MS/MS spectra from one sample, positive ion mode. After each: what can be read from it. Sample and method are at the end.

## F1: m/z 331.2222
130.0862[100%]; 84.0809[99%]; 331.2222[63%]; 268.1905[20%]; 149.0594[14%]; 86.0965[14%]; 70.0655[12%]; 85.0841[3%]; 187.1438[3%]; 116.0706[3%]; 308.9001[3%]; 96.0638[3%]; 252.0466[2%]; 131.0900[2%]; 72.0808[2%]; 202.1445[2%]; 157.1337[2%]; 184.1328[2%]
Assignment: Likely formula C16H30N2O5 ([M+H]+, ion C16H31N2O5+). Likely class: Carboxylic acids and derivatives. Retention 73 s.
Annotated peaks: 70.0655 C4H8N+ | 84.0809 C5H10N+ | 86.0965 C5H12N+ | 130.0862 C6H12NO2+ | 149.0594 C9H9O2+ | 268.1905 C15H26NO3+ | 331.2222 C16H31N2O5+ precursor
Ranked candidates for C16H30N2O5 [M+H]+: NC(CCCCNC(=O)CCCCCCCCC(=O)O)C(=O)O (in silico), p=12% | NCCCCC(NC(=O)CCCCCCCCC(=O)O)C(=O)O (in silico), p=7% | none of these, p=81%

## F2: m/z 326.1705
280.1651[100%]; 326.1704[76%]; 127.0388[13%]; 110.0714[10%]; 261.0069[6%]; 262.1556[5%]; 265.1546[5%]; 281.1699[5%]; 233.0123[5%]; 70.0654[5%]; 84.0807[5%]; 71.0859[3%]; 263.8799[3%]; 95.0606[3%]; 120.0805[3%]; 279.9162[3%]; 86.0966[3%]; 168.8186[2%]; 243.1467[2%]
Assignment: Likely formula C15H23N3O5 ([M+H]+, ion C15H24N3O5+). Retention 98 s.
Annotated peaks: 70.0654 C4H8N+ | 84.0807 C5H10N+ | 110.0714 C5H8N3+ | 127.0388 C6H7O3+ | 262.1556 C14H20N3O2+ | 265.1546 C14H21N2O3+ | 280.1651 C14H22N3O3+ | 326.1704 C15H24N3O5+ precursor
Ranked candidates for C15H23N3O5 [M+H]+: O=C(O)CCCCCCCC(=O)NC(Cc1cnc[nH]1)C(=O)O (in silico), p=13% | none of these, p=87%

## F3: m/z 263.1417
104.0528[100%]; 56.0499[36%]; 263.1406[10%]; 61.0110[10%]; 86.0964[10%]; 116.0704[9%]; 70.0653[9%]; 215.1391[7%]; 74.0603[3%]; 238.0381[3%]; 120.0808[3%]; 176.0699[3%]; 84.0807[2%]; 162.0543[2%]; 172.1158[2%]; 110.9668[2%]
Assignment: Likely formula C11H22N2O3S ([M+H]+, ion C11H23N2O3S+). Retention 97 s.
Annotated peaks: 56.0499 C3H6N+ | 61.0110 C2H5S+ | 70.0653 C4H8N+ | 86.0964 C5H12N+ | 104.0528 C4H10NS+ | 116.0704 C5H10NO2+ | 215.1391 C10H19N2O3+ | 263.1406 C11H23N2O3S+ precursor
Ranked candidates for C11H22N2O3S [M+H]+: methionylisoleucine, CCC(C)C(NC(=O)C(N)CCSC)C(=O)O, p=30% | Met-Leu, CSCCC(N)C(=O)NC(CC(C)C)C(=O)O, p=17% | none of these, p=53%

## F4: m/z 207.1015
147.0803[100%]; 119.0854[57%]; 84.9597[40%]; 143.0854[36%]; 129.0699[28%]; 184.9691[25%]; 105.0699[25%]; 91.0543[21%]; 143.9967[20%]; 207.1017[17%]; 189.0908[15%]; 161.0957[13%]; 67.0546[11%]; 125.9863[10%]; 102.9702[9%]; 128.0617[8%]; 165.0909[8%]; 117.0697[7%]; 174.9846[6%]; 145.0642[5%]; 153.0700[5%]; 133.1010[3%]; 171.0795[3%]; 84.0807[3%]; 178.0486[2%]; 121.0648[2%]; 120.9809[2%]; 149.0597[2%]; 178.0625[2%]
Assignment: Composition C12H15O3+; not identified further. Retention 78 s.
Annotated peaks: 67.0546 C5H7+ | 91.0543 C7H7+ | 105.0699 C8H9+ | 117.0697 C9H9+ | 119.0854 C9H11+ | 129.0699 C10H9+ | 143.0854 C11H11+ | 145.0642 C10H9O+ | 147.0803 C10H11O+ | 153.0700 C12H9+ | 161.0957 C11H13O+ | 165.0909 C10H13O2+ | 189.0908 C12H13O2+ | 207.1017 C12H15O3+ precursor
Ranked candidates for C12H14O3 [M+H]+: CC(=O)C=CC=CC=CC1CCC(=O)O1 (in silico), p=6% | 1,5,5a,6,7,8a,9,9a-octahydroazuleno[6,7-b]furan-2,8-dione, O=C1CC2CC3C(=O)CCC3CC=C2O1, p=6% | none of these, p=88%

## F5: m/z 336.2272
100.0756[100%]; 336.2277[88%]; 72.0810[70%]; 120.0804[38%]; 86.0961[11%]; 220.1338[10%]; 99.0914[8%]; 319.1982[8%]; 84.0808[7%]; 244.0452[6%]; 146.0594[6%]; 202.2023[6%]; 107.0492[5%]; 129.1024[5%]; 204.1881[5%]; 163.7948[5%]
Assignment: Likely formula C18H29N3O3 ([M+H]+, ion C18H30N3O3+). Retention 95 s.
Annotated peaks: 72.0810 C4H10N+ | 84.0808 C5H10N+ | 86.0961 C5H12N+ | 99.0914 C5H11N2+ | 100.0756 C5H10NO+ | 107.0492 C7H7O+ | 120.0804 C8H10N+ | 129.1024 C6H13N2O+ | 146.0594 C9H8NO+ | 220.1338 C13H18NO2+ | 336.2277 C18H30N3O3+ precursor

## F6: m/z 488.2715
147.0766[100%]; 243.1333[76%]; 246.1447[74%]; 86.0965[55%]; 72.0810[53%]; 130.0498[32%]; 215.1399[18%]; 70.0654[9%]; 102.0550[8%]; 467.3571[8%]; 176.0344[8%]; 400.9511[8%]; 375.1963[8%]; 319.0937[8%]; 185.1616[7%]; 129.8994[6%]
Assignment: Likely formula C21H37N5O8 ([M+H]+, ion C21H38N5O8+). Retention 80 s.
Annotated peaks: 70.0654 C4H8N+ | 72.0810 C4H10N+ | 86.0965 C5H12N+ | 102.0550 C4H8NO2+ | 130.0498 C5H8NO3+ | 147.0766 C5H11N2O3+ | 176.0344 C9H6NO3+ | 215.1399 C10H19N2O3+ | 243.1333 C11H19N2O4+ | 246.1447 C10H20N3O4+

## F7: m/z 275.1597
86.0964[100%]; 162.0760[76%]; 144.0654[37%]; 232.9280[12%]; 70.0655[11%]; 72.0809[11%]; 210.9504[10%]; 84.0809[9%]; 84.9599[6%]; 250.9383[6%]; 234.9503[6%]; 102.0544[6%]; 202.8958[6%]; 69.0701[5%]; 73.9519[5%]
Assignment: Likely formula C12H22N2O5 ([M+H]+, ion C12H23N2O5+). Likely class: Carboxylic acids and derivatives. Retention 74 s.
Annotated peaks: 69.0701 C5H9+ | 70.0655 C4H8N+ | 72.0809 C4H10N+ | 84.0809 C5H10N+ | 86.0964 C5H12N+ | 102.0544 C4H8NO2+ | 144.0654 C6H10NO3+ | 162.0760 C6H12NO4+

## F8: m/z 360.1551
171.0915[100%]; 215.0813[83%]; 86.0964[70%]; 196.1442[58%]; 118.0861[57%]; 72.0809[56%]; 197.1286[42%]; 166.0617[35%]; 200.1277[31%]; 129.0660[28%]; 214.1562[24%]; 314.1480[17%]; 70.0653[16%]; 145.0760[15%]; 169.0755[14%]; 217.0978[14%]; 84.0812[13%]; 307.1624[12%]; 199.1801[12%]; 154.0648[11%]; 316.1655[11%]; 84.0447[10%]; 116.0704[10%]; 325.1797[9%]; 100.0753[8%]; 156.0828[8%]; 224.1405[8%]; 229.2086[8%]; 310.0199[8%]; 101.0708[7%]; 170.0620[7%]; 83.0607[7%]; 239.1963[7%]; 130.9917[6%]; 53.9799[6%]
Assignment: Likely formula C18H21N3O5 ([M+H]+, ion C18H22N3O5+). Retention 88 s.
Annotated peaks: 70.0653 C4H8N+ | 72.0809 C4H10N+ | 83.0607 C4H7N2+ | 84.0447 C4H6NO+ | 84.0812 C5H10N+ | 86.0964 C5H12N+ | 100.0753 C5H10NO+ | 101.0708 C4H9N2O+ | 116.0704 C5H10NO2+ | 118.0861 C5H12NO2+ | 129.0660 C5H9N2O2+ | 145.0760 C9H9N2+ | 154.0648 C11H8N+ | 166.0617 C7H8N3O2+ | 169.0755 C11H9N2+ | 171.0915 C11H11N2+ | 196.1442 C10H18N3O+ | 197.1286 C10H17N2O2+ | 200.1277 C10H18NO3+ | 215.0813 C12H11N2O2+ | 217.0978 C12H13N2O2+ | 316.1655 C17H22N3O3+

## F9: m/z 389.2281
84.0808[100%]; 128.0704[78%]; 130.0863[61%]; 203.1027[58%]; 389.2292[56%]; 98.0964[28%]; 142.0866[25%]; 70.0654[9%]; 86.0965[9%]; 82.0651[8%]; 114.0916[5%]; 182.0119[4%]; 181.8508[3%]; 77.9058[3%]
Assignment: Likely formula C18H32N2O7 ([M+H]+, ion C18H33N2O7+). Retention 108 s.
Annotated peaks: 70.0654 C4H8N+ | 82.0651 C5H8N+ | 84.0808 C5H10N+ | 86.0965 C5H12N+ | 98.0964 C6H12N+ | 114.0916 C6H12NO+ | 128.0704 C6H10NO2+ | 130.0863 C6H12NO2+ | 142.0866 C7H12NO2+ | 203.1027 C8H15N2O4+ | 389.2292 C18H33N2O7+ precursor

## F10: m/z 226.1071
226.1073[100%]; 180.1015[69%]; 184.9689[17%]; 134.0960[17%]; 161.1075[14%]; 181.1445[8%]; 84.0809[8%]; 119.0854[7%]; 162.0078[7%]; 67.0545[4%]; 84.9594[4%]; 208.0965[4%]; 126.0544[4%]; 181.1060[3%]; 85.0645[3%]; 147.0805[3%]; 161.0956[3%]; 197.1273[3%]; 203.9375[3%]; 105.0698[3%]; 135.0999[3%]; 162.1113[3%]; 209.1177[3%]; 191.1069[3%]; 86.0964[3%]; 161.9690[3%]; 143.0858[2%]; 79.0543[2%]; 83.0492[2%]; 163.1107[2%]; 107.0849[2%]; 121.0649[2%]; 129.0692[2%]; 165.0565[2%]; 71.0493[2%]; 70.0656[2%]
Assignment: Likely formula C11H15NO4 ([M+H]+, ion C11H16NO4+). Retention 73 s.
Annotated peaks: 67.0545 C5H7+ | 84.0809 C5H10N+ | 85.0645 C5H9O+ | 105.0698 C8H9+ | 119.0854 C9H11+ | 126.0544 C6H8NO2+ | 134.0960 C9H12N+ | 147.0805 C10H11O+ | 180.1015 C10H14NO2+ | 208.0965 C11H14NO3+ | 226.1073 C11H16NO4+ precursor

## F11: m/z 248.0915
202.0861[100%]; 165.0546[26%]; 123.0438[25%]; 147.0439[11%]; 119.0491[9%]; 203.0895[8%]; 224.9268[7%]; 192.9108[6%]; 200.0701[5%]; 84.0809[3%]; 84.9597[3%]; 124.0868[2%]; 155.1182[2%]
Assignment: Likely formula C13H13NO4 ([M+H]+, ion C13H14NO4+). Retention 74 s.
Annotated peaks: 119.0491 C8H7O+ | 123.0438 C7H7O2+ | 147.0439 C9H7O2+ | 165.0546 C9H9O3+ | 200.0701 C12H10NO2+ | 202.0861 C12H12NO2+
Ranked candidates for C13H13NO4 [M+H]+: 2-(but-2-ynoylamino)-3-(4-hydroxyphenyl)propanoic acid, CC#CC(=O)NC(Cc1ccc(O)cc1)C(=O)O, p=40% | none of these, p=60%

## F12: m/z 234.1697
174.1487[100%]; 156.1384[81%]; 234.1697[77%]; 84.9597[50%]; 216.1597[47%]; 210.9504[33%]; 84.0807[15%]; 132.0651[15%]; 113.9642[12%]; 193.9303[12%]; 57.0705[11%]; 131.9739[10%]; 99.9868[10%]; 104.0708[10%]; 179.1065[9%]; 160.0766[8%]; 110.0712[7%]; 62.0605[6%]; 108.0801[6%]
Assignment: Likely formula C11H23NO4 ([M+H]+, ion C11H24NO4+). Retention 105 s.
Annotated peaks: 57.0705 C4H9+ | 62.0605 C2H8NO+ | 84.0807 C5H10N+ | 104.0708 C4H10NO2+ | 108.0801 C7H10N+ | 132.0651 C5H10NO3+ | 156.1384 C9H18NO+ | 174.1487 C9H20NO2+ | 216.1597 C11H22NO3+ | 234.1697 C11H24NO4+ precursor

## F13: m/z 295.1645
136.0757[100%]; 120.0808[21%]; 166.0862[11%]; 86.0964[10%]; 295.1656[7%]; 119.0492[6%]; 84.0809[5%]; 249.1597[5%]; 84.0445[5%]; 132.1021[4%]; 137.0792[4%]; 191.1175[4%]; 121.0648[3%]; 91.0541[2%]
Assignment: [M+H]+, C15H22N2O4, CC(C)CC(NC(=O)C(N)Cc1ccc(O)cc1)C(=O)O, H-Tyr-Leu-OH [level 2] A positional isomer or stereoisomer could give the same spectrum. Retention 81 s.
Annotated peaks: 84.0445 C4H6NO+ | 84.0809 C5H10N+ | 86.0964 C5H12N+ | 91.0541 C7H7+ | 119.0492 C8H7O+ | 120.0808 C8H10N+ | 121.0648 C8H9O+ | 132.1021 C6H14NO2+ | 136.0757 C8H10NO+ | 166.0862 C9H12NO2+ | 249.1597 C14H21N2O2+ | 295.1656 C15H23N2O4+ precursor

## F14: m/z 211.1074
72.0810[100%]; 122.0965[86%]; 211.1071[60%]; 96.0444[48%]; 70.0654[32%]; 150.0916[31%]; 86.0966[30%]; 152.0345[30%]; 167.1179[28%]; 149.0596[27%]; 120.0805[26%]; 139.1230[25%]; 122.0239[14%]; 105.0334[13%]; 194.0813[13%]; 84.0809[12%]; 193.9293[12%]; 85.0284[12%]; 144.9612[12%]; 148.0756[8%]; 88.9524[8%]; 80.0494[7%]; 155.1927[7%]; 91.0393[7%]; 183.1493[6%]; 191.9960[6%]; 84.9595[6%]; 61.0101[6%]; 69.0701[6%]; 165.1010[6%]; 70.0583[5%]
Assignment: Likely formula C10H14N2O3 ([M+H]+, ion C10H15N2O3+). Retention 75 s.
Annotated peaks: 69.0701 C5H9+ | 70.0654 C4H8N+ | 72.0810 C4H10N+ | 80.0494 C5H6N+ | 84.0809 C5H10N+ | 85.0284 C4H5O2+ | 86.0966 C5H12N+ | 91.0393 C3H7O3+ | 96.0444 C5H6NO+ | 105.0334 C7H5O+ | 120.0805 C8H10N+ | 122.0239 C6H4NO2+ | 122.0965 C8H12N+ | 139.1230 C8H15N2+ | 148.0756 C9H10NO+ | 149.0596 C9H9O2+ | 150.0916 C9H12NO+ | 152.0345 C7H6NO3+ | 167.1179 C9H15N2O+ | 194.0813 C10H12NO3+ | 211.1071 C10H15N2O3+ precursor
Ranked candidates for C10H14N2O3 [M+H]+: NCCCCn1c(C=O)ccc1C(=O)O (in silico), p=12% | none of these, p=88%

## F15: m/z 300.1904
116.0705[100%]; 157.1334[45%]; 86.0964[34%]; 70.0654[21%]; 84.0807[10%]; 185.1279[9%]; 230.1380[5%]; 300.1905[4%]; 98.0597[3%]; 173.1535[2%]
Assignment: Likely formula C14H25N3O4 ([M+H]+, ion C14H26N3O4+). Retention 106 s.
Annotated peaks: 70.0654 C4H8N+ | 84.0807 C5H10N+ | 86.0964 C5H12N+ | 116.0705 C5H10NO2+ | 157.1334 C8H17N2O+ | 185.1279 C9H17N2O2+ | 230.1380 C11H20NO4+ | 300.1905 C14H26N3O4+ precursor
Ranked candidates for C14H25N3O4 [M+H]+: Ala-Ile-Pro, CCC(C)C(NC(=O)C(C)N)C(=O)N1CCCC1C(=O)O, p=11% | Ala-Leu-Pro, CC(C)CC(NC(=O)C(C)N)C(=O)N1CCCC1C(=O)O, p=9% | none of these, p=80%

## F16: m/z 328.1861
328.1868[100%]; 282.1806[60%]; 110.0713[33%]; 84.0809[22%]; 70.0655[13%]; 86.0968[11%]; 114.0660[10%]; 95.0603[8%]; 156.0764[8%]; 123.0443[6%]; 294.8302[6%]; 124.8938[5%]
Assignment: Likely formula C15H25N3O5 ([M+H]+, ion C15H26N3O5+). Likely class: Carboxylic acids and derivatives. Retention 74 s.
Annotated peaks: 70.0655 C4H8N+ | 84.0809 C5H10N+ | 86.0968 C5H12N+ | 95.0603 C5H7N2+ | 110.0713 C5H8N3+ | 114.0660 C4H8N3O+ | 123.0443 C7H7O2+ | 156.0764 C6H10N3O2+ | 282.1806 C14H24N3O3+ | 328.1868 C15H26N3O5+ precursor
Ranked candidates for C15H25N3O5 [M+H]+: O=C(CCCCCCC(O)CO)NC(Cc1cnc[nH]1)C(=O)O (in silico), p=11% | none of these, p=89%

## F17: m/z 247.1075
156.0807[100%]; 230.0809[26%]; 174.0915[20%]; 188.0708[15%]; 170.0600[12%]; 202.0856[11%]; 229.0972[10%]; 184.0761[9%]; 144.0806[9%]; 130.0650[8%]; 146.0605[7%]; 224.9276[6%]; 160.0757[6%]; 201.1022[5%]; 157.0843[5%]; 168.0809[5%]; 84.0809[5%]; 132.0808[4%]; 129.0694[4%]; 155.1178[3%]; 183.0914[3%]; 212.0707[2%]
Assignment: Likely formula C13H14N2O3 ([M+H]+, ion C13H15N2O3+). Retention 80 s.
Annotated peaks: 84.0809 C5H10N+ | 130.0650 C9H8N+ | 144.0806 C10H10N+ | 146.0605 C9H8NO+ | 156.0807 C11H10N+ | 160.0757 C10H10NO+ | 168.0809 C12H10N+ | 170.0600 C11H8NO+ | 174.0915 C11H12NO+ | 184.0761 C12H10NO+ | 188.0708 C11H10NO2+ | 201.1022 C12H13N2O+ | 202.0856 C12H12NO2+ | 229.0972 C13H13N2O2+ | 230.0809 C13H12NO3+
Ranked candidates for C13H14N2O3 [M+H]+: O=C(O)C1Cc2c([nH]c3ccccc23)C(CO)N1, p=43% | 2-amino-5-(1H-indol-3-yl)-4-oxopentanoic acid, NC(CC(=O)Cc1c[nH]c2ccccc12)C(=O)O, p=4% | none of these, p=53%

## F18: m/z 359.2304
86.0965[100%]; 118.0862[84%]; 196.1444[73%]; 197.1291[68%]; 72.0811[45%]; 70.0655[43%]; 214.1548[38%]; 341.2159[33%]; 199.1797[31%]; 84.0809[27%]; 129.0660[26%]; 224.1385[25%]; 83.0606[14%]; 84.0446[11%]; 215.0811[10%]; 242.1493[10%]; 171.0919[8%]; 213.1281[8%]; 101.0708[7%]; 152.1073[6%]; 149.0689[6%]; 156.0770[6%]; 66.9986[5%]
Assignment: Likely formula C16H30N4O5 ([M+H]+, ion C16H31N4O5+). Retention 95 s.
Annotated peaks: 70.0655 C4H8N+ | 72.0811 C4H10N+ | 83.0606 C4H7N2+ | 84.0446 C4H6NO+ | 84.0809 C5H10N+ | 86.0965 C5H12N+ | 101.0708 C4H9N2O+ | 118.0862 C5H12NO2+ | 129.0660 C5H9N2O2+ | 152.1073 C9H14NO+ | 156.0770 C6H10N3O2+ | 171.0919 C11H11N2+ | 196.1444 C10H18N3O+ | 197.1291 C10H17N2O2+ | 199.1797 C11H23N2O+ | 214.1548 C10H20N3O2+ | 224.1385 C11H18N3O2+ | 242.1493 C11H20N3O3+
Ranked candidates for C16H30N4O5 [M+H]+: Gln-Leu-Val, CC(C)CC(NC(=O)C(N)CCC(N)=O)C(=O)NC(C(=O)O)C(C)C, p=12% | Gln-Ile-Val, CCC(C)C(NC(=O)C(N)CCC(N)=O)C(=O)NC(C(=O)O)C(C)C, p=8% | none of these, p=80%

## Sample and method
Organism: Mus musculus
Instrument: Q Exactive
Study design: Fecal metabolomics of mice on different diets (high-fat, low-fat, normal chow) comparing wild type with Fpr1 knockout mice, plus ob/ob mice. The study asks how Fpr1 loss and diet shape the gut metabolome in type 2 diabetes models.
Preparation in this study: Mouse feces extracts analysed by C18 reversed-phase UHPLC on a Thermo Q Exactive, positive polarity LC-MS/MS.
Genotype: ob/ob leptin-deficient
Medium: normal chow diet
Material: feces
Title: SEED - Fpr1
MassIVE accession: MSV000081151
